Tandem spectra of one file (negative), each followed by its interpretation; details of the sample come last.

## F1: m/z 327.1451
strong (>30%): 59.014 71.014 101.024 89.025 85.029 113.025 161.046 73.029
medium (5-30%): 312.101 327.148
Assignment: C16H23O7-; most likely C16H24O7 as [M-H]-. No structure assigned. Likely class: Fatty Acyls. CE 27.5.
Chance of each structure for C16H24O7 [M-H]-: 48% Rhododendrin, CC(CCc1ccc(O)cc1)OC1OC(CO)C(O)C(O)C1O; 52% something else
Annotated peaks: 59.014: C2H3O2-; 71.014: C3H3O2-; 73.029: C3H5O2-; 85.029: C4H5O2-; 89.025: C3H5O3-; 101.024: C4H5O3-; 113.025: C5H5O3-; 161.046: C6H9O5-; 327.148: C16H23O7- (precursor)

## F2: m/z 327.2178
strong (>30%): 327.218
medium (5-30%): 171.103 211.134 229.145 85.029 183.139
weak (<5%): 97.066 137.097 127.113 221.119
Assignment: FA 18:2;O3, C18H32O5, [M-H]- (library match). Class: fatty acid. CE 27.5.
Annotated peaks: 85.029: C4H5O2-; 97.066: C6H9O-; 127.113: C8H15O-; 137.097: C9H13O-; 171.103: C9H15O3-; 183.139: C11H19O2-; 211.134: C12H19O3-; 229.145: C12H21O4- loss of C6H10O; 327.218: C18H31O5- (precursor)

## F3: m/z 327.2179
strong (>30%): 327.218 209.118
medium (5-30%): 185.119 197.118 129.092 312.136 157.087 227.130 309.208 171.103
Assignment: C18H31O5-; most likely C18H32O5 as [M-H]-. No structure assigned. CE 27.5.
Annotated peaks: 129.092: C7H13O2-; 157.087: C8H13O3-; 171.103: C9H15O3-; 185.119: C10H17O3-; 197.118: C11H17O3-; 209.118: C12H17O3-; 227.130: C12H19O4-; 309.208: C18H29O4- loss of H2O; 327.218: C18H31O5- (precursor)

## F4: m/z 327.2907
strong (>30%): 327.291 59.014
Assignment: C20H39O3-; most likely C20H40O3 as [M-H]-. No structure assigned. CE 27.5.
Chance of each structure for C20H40O3 [M-H]-: 28% 3-hydroxyeicosanoate, CCCCCCCCCCCCCCCCCC(O)CC(=O)O; 3% Glycol stearate, CCCCCCCCCCCCCCCCCC(=O)OCCO; 69% something else
Annotated peaks: 59.014: C2H3O2-; 327.291: C20H39O3- (precursor)

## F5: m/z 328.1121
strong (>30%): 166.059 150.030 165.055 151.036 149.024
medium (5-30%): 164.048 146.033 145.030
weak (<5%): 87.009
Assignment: No annotation. CE 27.5.

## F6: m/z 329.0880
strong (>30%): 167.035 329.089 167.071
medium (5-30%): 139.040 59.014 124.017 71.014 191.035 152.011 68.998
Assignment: C14H17O9-; most likely C14H18O9 as [M-H]-. No structure assigned. CE 27.5.
Chance of each structure for C14H18O9 [M-H]-: 11% COc1cc(O)c(C=O)c(OC2OC(CO)C(O)C(O)C2O)c1 (in silico); 5% COc1cc(OC2OC(CO)C(O)C(O)C2O)cc(O)c1C=O (in silico); 3% Eucalmainoside C, Cc1c(O)cc(O)c(C=O)c1OC1OC(CO)C(O)C(O)C1O; 3% Myrciaphenone A, CC(=O)c1c(O)cc(O)cc1OC1OC(CO)C(O)C(O)C1O; 78% something else
Annotated peaks: 59.014: C2H3O2-; 68.998: C3HO2-; 71.014: C3H3O2-; 139.040: C7H7O3-; 167.035: C8H7O4-; 167.071: C9H11O3-; 191.035: C10H7O4-; 329.089: C14H17O9- (precursor)

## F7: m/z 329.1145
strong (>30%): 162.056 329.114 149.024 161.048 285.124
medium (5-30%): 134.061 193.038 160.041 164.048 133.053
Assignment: C17H17N2O5-; most likely C17H18N2O5 as [M-H]-. No structure assigned. CE 27.5.
Annotated peaks: 133.053: C8H7NO-•; 134.061: C8H8NO-; 149.024: C8H5O3-; 160.041: C9H6NO2-; 161.048: C9H7NO2-•; 162.056: C9H8NO2-; 164.048: C9H8O3-•; 193.038: C9H7NO4-•; 285.124: C16H17N2O3- loss of CO2; 329.114: C17H17N2O5- (precursor)

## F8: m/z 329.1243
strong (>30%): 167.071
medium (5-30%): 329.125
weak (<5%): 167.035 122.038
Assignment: C15H21O8-; most likely C15H22O8 as [M-H]-. No structure assigned. Likely class: Organooxygen compounds. CE 27.5.
Chance of each structure for C15H22O8 [M-H]-: 6% 3-(3,4-Dihydroxyphenyl)-1-propanol 3'-glucoside, OCCCc1ccc(O)c(OC2OC(CO)C(O)C(O)C2O)c1; 5% COc1cc(CCO)ccc1OC1OC(CO)C(O)C(O)C1O; 4% OCCCc1ccc(OC2OC(CO)C(O)C(O)C2O)c(O)c1; 85% something else
Annotated peaks: 167.071: C9H11O3-; 329.125: C15H21O8- (precursor)

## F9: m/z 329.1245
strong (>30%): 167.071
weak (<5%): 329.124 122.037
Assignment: C15H21O8-; most likely C15H22O8 as [M-H]-. No structure assigned. Likely class: Organooxygen compounds. CE 27.5.
Chance of each structure for C15H22O8 [M-H]-: 6% 3-(3,4-Dihydroxyphenyl)-1-propanol 3'-glucoside, OCCCc1ccc(O)c(OC2OC(CO)C(O)C(O)C2O)c1; 5% COc1cc(CCO)ccc1OC1OC(CO)C(O)C(O)C1O; 4% OCCCc1ccc(OC2OC(CO)C(O)C(O)C2O)c(O)c1; 85% something else
Annotated peaks: 167.071: C9H11O3-; 329.124: C15H21O8- (precursor)

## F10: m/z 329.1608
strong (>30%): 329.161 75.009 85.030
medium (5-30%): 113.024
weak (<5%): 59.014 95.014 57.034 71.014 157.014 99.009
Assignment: C16H25O7-; most likely C16H26O7 as [M-H]-. No structure assigned. Likely class: Organooxygen compounds. CE 27.5.
Chance of each structure for C16H26O7 [M-H]-: 18% CC1(C)C2CCC1(C)C(OC1OC(C(=O)O)C(O)C(O)C1O)C2; 82% something else
Annotated peaks: 57.034: C3H5O-; 59.014: C2H3O2-; 71.014: C3H3O2-; 75.009: C2H3O3-; 85.030: C4H5O2-; 95.014: C5H3O2-; 99.009: C4H3O3-; 113.024: C5H5O3-; 157.014: C6H5O5-; 329.161: C16H25O7- (precursor)

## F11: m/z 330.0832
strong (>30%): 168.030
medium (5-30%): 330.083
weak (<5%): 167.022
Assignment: C13H16NO9-; most likely C13H17NO9 as [M-H]-. No structure assigned. CE 27.5.
Annotated peaks: 168.030: C7H6NO4-; 330.083: C13H16NO9- (precursor)

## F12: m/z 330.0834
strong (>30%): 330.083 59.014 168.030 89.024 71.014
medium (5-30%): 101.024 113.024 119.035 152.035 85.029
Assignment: C13H16NO9-; most likely C13H17NO9 as [M-H]-. No structure assigned. CE 27.5.
Chance of each structure for C13H17NO9 [M-H]-: 15% O=[N+]([O-])c1ccc(O)c(COC2OC(CO)C(O)C(O)C2O)c1 (in silico); 85% something else
Annotated peaks: 59.014: C2H3O2-; 71.014: C3H3O2-; 85.029: C4H5O2-; 89.024: C3H5O3-; 101.024: C4H5O3-; 113.024: C5H5O3-; 119.035: C4H7O4-; 152.035: C7H6NO3-; 168.030: C7H6NO4-; 330.083: C13H16NO9- (precursor)

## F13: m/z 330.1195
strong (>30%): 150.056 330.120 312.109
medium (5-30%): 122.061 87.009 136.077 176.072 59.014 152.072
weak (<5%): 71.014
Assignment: C14H20NO8-; most likely C14H21NO8 as [M-H]-. No structure assigned. Likely class: Pyridines and derivatives. CE 27.5.
Chance of each structure for C14H21NO8 [M-H]-: 26% Pyridoxine + O-Hex, Cc1ncc(COC2OC(CO)C(O)C(O)C2O)c(CO)c1O; 12% Cc1ncc(COC2(CO)OC(CO)C(O)C2O)c(CO)c1O; 7% Cc1ncc(COCC2OC(O)C(O)C(O)C2O)c(CO)c1O; 55% something else
Annotated peaks: 59.014: C2H3O2-; 71.014: C3H3O2-; 87.009: C3H3O3-; 122.061: C7H8NO-; 136.077: C8H10NO-; 150.056: C8H8NO2-; 152.072: C8H10NO2-; 176.072: C10H10NO2-; 312.109: C14H18NO7- loss of H2O; 330.120: C14H20NO8- (precursor)

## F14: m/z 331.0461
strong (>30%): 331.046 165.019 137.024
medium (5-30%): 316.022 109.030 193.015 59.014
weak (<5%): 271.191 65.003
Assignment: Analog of Rhamnetin (COc1cc(O)c2c(=O)c(O)c(-c3ccc(O)c(O)c3)oc2c1); mass difference +15.9949, +O. That gives C16H12O8 ([M-H]-). The scaffold is a hypothesis. CE 27.5.
Annotated peaks: 65.003: C4HO-; 109.030: C6H5O2-; 137.024: C7H5O3-; 165.019: C8H5O4-; 193.015: C9H5O5-; 316.022: C15H8O8-•; 331.046: C16H11O8- (precursor)

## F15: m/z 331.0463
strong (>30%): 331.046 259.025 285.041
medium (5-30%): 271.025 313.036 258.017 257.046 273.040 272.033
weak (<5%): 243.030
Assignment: Ion formula C16H11O8-; adduct and structure open. CE 27.5.
Annotated peaks: 243.030: C13H7O5- loss of C3H4O3; 257.046: C14H9O5- loss of C2H2O3; 259.025: C13H7O6- loss of C3H4O2; 273.040: C14H9O6- loss of C2H2O2; 285.041: C15H9O6- loss of CH2O2; 313.036: C16H9O7- loss of H2O; 331.046: C16H11O8- (precursor)

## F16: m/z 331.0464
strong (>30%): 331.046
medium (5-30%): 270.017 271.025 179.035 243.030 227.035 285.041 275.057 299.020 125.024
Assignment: Ion formula C16H11O8-; adduct and structure open. CE 27.5.
Annotated peaks: 125.024: C6H5O3-; 179.035: C9H7O4-; 227.035: C13H7O4-; 243.030: C13H7O5- loss of C3H4O3; 275.057: C14H11O6- loss of C2O2; 285.041: C15H9O6- loss of CH2O2; 331.046: C16H11O8- (precursor)

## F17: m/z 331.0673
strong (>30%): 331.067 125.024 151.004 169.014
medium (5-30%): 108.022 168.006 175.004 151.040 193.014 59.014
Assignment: C13H15O10-; most likely C13H16O10 as [M-H]-. No structure assigned. CE 27.5.
Annotated peaks: 59.014: C2H3O2-; 108.022: C6H4O2-•; 125.024: C6H5O3-; 151.040: C8H7O3-; 168.006: C7H4O5-•; 169.014: C7H5O5-; 193.014: C9H5O5-; 331.067: C13H15O10- (precursor)

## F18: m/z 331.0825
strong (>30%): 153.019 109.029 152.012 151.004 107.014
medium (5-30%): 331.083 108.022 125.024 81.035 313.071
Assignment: Ion formula C17H15O7-; adduct and structure open. CE 27.5.
Annotated peaks: 81.035: C5H5O-; 108.022: C6H4O2-•; 109.029: C6H5O2-; 125.024: C6H5O3-; 152.012: C7H4O4-•; 153.019: C7H5O4-; 313.071: C17H13O6- loss of H2O; 331.083: C17H15O7- (precursor)

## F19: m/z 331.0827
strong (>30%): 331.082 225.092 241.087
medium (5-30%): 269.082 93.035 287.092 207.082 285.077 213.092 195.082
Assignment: Ion formula C17H15O7-; adduct and structure open. CE 27.5.
Annotated peaks: 93.035: C6H5O-; 195.082: C14H11O-; 207.082: C15H11O-; 213.092: C14H13O2-; 225.092: C15H13O2-; 241.087: C15H13O3- loss of C2H2O4; 269.082: C16H13O4- loss of CH2O3; 285.077: C16H13O5- loss of CH2O2; 287.092: C16H15O5- loss of CO2; 331.082: C17H15O7- (precursor)

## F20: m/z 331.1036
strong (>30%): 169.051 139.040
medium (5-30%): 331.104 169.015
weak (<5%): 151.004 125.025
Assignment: Ion formula C14H19O9-; adduct and structure open. CE 27.5.
Annotated peaks: 139.040: C7H7O3-; 169.015: C7H5O5-; 169.051: C8H9O4-; 331.104: C14H19O9- (precursor)

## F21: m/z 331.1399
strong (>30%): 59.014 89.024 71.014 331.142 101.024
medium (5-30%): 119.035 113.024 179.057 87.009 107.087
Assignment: Ion formula C15H23O8-; adduct and structure open. CE 27.5.
Annotated peaks: 59.014: C2H3O2-; 71.014: C3H3O2-; 87.009: C3H3O3-; 89.024: C3H5O3-; 101.024: C4H5O3-; 107.087: C8H11-; 113.024: C5H5O3-; 119.035: C4H7O4-; 179.057: C6H11O6-; 331.142: C15H23O8- (precursor)

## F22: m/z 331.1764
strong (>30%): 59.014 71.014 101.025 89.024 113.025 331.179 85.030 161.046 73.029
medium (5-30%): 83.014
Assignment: C16H27O7-; most likely C16H28O7 as [M-H]-. No structure assigned. Likely class: Prenol lipids. CE 27.5.
Annotated peaks: 59.014: C2H3O2-; 71.014: C3H3O2-; 73.029: C3H5O2-; 83.014: C4H3O2-; 85.030: C4H5O2-; 89.024: C3H5O3-; 101.025: C4H5O3-; 113.025: C5H5O3-; 161.046: C6H9O5-; 331.179: C16H27O7- (precursor)

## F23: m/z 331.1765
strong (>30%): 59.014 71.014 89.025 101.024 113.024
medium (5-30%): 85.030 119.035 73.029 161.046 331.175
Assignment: C16H27O7-; most likely C16H28O7 as [M-H]-. No structure assigned. Likely class: Prenol lipids. CE 27.5.
Annotated peaks: 59.014: C2H3O2-; 71.014: C3H3O2-; 73.029: C3H5O2-; 85.030: C4H5O2-; 89.025: C3H5O3-; 101.024: C4H5O3-; 113.024: C5H5O3-; 119.035: C4H7O4-; 161.046: C6H9O5-; 331.175: C16H27O7- (precursor)

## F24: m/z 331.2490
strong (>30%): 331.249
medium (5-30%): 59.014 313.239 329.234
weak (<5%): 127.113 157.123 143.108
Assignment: Ion formula C18H35O5-; adduct and structure open. CE 27.5.
Annotated peaks: 59.014: C2H3O2-; 127.113: C8H15O-; 143.108: C8H15O2-; 157.123: C9H17O2-; 313.239: C18H33O4- loss of H2O; 331.249: C18H35O5- (precursor)

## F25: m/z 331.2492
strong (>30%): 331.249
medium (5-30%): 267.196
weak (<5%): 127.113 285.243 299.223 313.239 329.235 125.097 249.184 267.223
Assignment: Ion formula C18H35O5-; adduct and structure open. Likely class: Fatty Acyls. CE 27.5.
Annotated peaks: 125.097: C8H13O-; 127.113: C8H15O-; 267.196: C16H27O3- loss of C2H8O2; 285.243: C17H33O3- loss of CH2O2; 299.223: C17H31O4- loss of CH4O; 313.239: C18H33O4- loss of H2O; 331.249: C18H35O5- (precursor)

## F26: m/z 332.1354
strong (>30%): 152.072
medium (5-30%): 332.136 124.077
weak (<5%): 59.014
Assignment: C14H22NO8-; most likely C14H23NO8 as [M-H]-. No structure assigned. CE 27.5.
Annotated peaks: 124.077: C7H10NO-; 152.072: C8H10NO2-; 332.136: C14H22NO8- (precursor)

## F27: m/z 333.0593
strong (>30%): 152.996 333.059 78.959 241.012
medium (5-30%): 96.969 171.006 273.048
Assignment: Ion formula C9H18O11P-; adduct and structure open. Likely class: Glycerophospholipids. CE 27.5.
Annotated peaks: 78.959: O3P-; 96.969: H2O4P-; 152.996: C3H6O5P-; 171.006: C3H8O6P-; 241.012: C6H10O8P- loss of C3H8O3; 333.059: C9H18O11P- (precursor)

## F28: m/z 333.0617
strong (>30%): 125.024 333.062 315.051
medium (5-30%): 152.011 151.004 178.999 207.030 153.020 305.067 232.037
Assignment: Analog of 2-(3,4-dihydroxyphenyl)-3,5,7-trihydroxy-2,3-dihydrochromen-4-one (O=C1C(O)c2c(O)cc(O)cc2OC1c1ccc(O)c(O)c1); mass difference +30.0106, +CH2O. Formula C16H14O8, [M-H]-. The link is tentative. CE 27.5.
Annotated peaks: 125.024: C6H5O3-; 152.011: C7H4O4-•; 153.020: C7H5O4-; 207.030: C10H7O5-; 305.067: C15H13O7- loss of CO; 315.051: C16H11O7- loss of H2O; 333.062: C16H13O8- (precursor)

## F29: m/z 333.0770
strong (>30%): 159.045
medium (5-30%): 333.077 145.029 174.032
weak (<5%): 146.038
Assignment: C20H13O5-; most likely C20H14O5 as [M-H]-. No structure assigned. CE 27.5.
Chance of each structure for C20H14O5 [M-H]-: 14% Oc1ccc(O)c2c1C=CC(O)C21Oc2cccc3cccc(c23)O1; 9% O=C1CC(O)C2(Oc3cccc4cccc(c34)O2)c2cccc(O)c21; 9% Guignardin B, Oc1cccc2c1C1OC1C(O)C21Oc2cccc3cccc(c23)O1; 68% something else
Annotated peaks: 145.029: C9H5O2-; 159.045: C10H7O2-; 333.077: C20H13O5- (precursor)

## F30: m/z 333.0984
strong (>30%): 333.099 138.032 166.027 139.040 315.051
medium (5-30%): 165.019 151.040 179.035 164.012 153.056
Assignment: C17H17O7-; most likely C17H18O7 as [M-H]-. No structure assigned. CE 27.5.
Chance of each structure for C17H18O7 [M-H]-: 13% COc1cc(C2Oc3cc(O)cc(OC)c3CC2O)cc(O)c1O (in silico); 12% COc1cc(OC)c2c(c1)OC(c1cc(O)c(O)c(O)c1)C(O)C2; 6% COc1cc(O)cc2c1CC(O)C(c1cc(O)c(OC)c(O)c1)O2; 4% COc1cc(C2Oc3cc(O)cc(O)c3CC2O)cc(OC)c1O; 65% something else
Annotated peaks: 138.032: C7H6O3-•; 139.040: C7H7O3-; 151.040: C8H7O3-; 153.056: C8H9O3-; 165.019: C8H5O4-; 166.027: C8H6O4-•; 179.035: C9H7O4-; 333.099: C17H17O7- (precursor)

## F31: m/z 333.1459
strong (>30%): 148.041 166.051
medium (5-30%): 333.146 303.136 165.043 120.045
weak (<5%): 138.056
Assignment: C17H21N2O5-; most likely C17H22N2O5 as [M-H]-. No structure assigned. CE 27.5.
Annotated peaks: 120.045: C7H6NO-; 138.056: C7H8NO2-; 148.041: C8H6NO2-; 166.051: C8H8NO3-; 303.136: C16H19N2O4- loss of CH2O; 333.146: C17H21N2O5- (precursor)

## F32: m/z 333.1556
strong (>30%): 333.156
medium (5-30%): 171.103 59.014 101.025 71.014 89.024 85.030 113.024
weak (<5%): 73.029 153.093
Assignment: C15H25O8-; most likely C15H26O8 as [M-H]-. No structure assigned. CE 27.5.
Annotated peaks: 59.014: C2H3O2-; 71.014: C3H3O2-; 73.029: C3H5O2-; 85.030: C4H5O2-; 89.024: C3H5O3-; 101.025: C4H5O3-; 113.024: C5H5O3-; 153.093: C9H13O2-; 171.103: C9H15O3-; 333.156: C15H25O8- (precursor)

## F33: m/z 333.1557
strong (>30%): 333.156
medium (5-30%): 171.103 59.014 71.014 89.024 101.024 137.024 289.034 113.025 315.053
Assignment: C15H25O8-; most likely C15H26O8 as [M-H]-. No structure assigned. CE 27.5.
Annotated peaks: 59.014: C2H3O2-; 71.014: C3H3O2-; 89.024: C3H5O3-; 101.024: C4H5O3-; 113.025: C5H5O3-; 137.024: C7H5O3-; 171.103: C9H15O3-; 333.156: C15H25O8- (precursor)

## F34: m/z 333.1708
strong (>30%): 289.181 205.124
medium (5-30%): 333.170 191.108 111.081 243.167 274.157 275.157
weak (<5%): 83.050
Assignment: C19H25O5-; most likely C19H26O5 as [M-H]-. No structure assigned. CE 27.5.
Annotated peaks: 83.050: C5H7O-; 111.081: C7H11O-; 191.108: C12H15O2-; 205.124: C13H17O2-; 289.181: C18H25O3- loss of CO2; 333.170: C19H25O5- (precursor)

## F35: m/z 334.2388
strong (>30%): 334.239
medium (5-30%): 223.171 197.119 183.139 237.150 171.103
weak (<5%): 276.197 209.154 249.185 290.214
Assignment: Ion formula C20H32NO3-; adduct and structure open. CE 27.5.
Annotated peaks: 171.103: C9H15O3-; 183.139: C11H19O2-; 197.119: C11H17O3-; 209.154: C13H21O2-; 223.171: C14H23O2-; 237.150: C14H21O3- loss of C6H11N; 249.185: C16H25O2- loss of C4H7NO; 276.197: C17H26NO2- loss of C3H6O; 334.239: C20H32NO3- (precursor)

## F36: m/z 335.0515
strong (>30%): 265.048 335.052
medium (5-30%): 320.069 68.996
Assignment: C15H9F6O2-; most likely C15H10F6O2 as [M-H]-. No structure assigned. CE 27.5.
Chance of each structure for C15H10F6O2 [M-H]-: 34% Bisphenol AF, Oc1ccc(C(c2ccc(O)cc2)(C(F)(F)F)C(F)(F)F)cc1; 66% something else
Annotated peaks: 68.996: CF3-; 265.048: C14H8F3O2- loss of CHF3; 335.052: C15H9F6O2- (precursor)

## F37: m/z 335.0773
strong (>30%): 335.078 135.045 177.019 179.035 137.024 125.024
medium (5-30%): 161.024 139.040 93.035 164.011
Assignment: C16H15O8-; most likely C16H16O8 as [M-H]-. No structure assigned. CE 27.5.
Chance of each structure for C16H16O8 [M-H]-: 30% Dattelic acid, O=C(C=Cc1ccc(O)c(O)c1)OC1CC(C(=O)O)=CC(O)C1O; 10% O=C(C=Cc1ccc(O)c(O)c1)OC12CC(O)C(O)C(C1)OC2=O; 5% 3-Caffeoylquinic acid lactone, O=C(C=Cc1ccc(O)c(O)c1)OC1CC2(O)CC(OC2=O)C1O; 5% 4-o-caffeoylshikimic acid, O=C(C=Cc1ccc(O)c(O)c1)OC1C(O)C=C(C(=O)O)CC1O; 4% O=C(C=Cc1ccc(O)c(O)c1)OC1CC2(O)CC(O)C1OC2=O; 46% something else
Annotated peaks: 93.035: C6H5O-; 125.024: C6H5O3-; 135.045: C8H7O2-; 137.024: C7H5O3-; 139.040: C7H7O3-; 161.024: C9H5O3-; 177.019: C9H5O4-; 179.035: C9H7O4-; 335.078: C16H15O8- (precursor)

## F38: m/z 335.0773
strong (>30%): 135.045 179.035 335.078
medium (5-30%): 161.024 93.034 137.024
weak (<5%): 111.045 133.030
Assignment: C16H15O8-; most likely C16H16O8 as [M-H]-. No structure assigned. Likely class: Cinnamic acids and derivatives. CE 27.5.
Chance of each structure for C16H16O8 [M-H]-: 30% Dattelic acid, O=C(C=Cc1ccc(O)c(O)c1)OC1CC(C(=O)O)=CC(O)C1O; 10% O=C(C=Cc1ccc(O)c(O)c1)OC12CC(O)C(O)C(C1)OC2=O; 5% 3-Caffeoylquinic acid lactone, O=C(C=Cc1ccc(O)c(O)c1)OC1CC2(O)CC(OC2=O)C1O; 5% 4-o-caffeoylshikimic acid, O=C(C=Cc1ccc(O)c(O)c1)OC1C(O)C=C(C(=O)O)CC1O; 4% O=C(C=Cc1ccc(O)c(O)c1)OC1CC2(O)CC(O)C1OC2=O; 46% something else
Annotated peaks: 93.034: C6H5O-; 111.045: C6H7O2-; 135.045: C8H7O2-; 137.024: C7H5O3-; 161.024: C9H5O3-; 179.035: C9H7O4-; 335.078: C16H15O8- (precursor)

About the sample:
Organism listed for the study: Taxus wallichiana var. chinensis
Acquired on: Q Exactive
Data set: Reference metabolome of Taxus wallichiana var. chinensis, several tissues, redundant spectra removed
